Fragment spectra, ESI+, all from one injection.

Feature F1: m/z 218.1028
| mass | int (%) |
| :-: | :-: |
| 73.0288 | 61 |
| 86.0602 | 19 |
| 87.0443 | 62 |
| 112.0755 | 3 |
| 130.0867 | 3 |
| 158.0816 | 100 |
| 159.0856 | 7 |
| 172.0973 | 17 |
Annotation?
Likely formula C9H15NO5 ([M+H]+, ion C9H16NO5+). It comes off at 5.9 min.
Ranked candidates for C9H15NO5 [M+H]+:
  2-[2-acetyloxyethyl(formyl)amino]ethyl acetate, CC(=O)OCCN(C=O)CCOC(C)=O: 11%
  not listed: 89%

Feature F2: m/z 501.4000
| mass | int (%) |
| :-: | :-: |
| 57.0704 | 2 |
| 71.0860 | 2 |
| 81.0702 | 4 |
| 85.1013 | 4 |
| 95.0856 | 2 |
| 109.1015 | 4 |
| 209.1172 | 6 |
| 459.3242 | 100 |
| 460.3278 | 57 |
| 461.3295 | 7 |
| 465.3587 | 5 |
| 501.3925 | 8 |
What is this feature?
No annotation. It comes off at 5.5 min.

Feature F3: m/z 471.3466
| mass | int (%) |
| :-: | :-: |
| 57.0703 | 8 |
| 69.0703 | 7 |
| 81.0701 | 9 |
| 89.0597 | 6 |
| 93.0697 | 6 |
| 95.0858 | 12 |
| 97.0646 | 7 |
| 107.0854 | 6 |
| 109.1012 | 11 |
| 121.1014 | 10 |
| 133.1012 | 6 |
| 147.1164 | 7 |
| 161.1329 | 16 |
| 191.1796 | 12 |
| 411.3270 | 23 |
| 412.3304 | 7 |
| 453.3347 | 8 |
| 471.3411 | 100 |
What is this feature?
No annotation. It comes off at 5.0 min.

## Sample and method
Organism: Homo sapiens
Mass spectrometer: Q Exactive
Method: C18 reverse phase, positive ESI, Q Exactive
Material: arm skin swab
Time: day 6
Extract: ethanol-water (9:1)
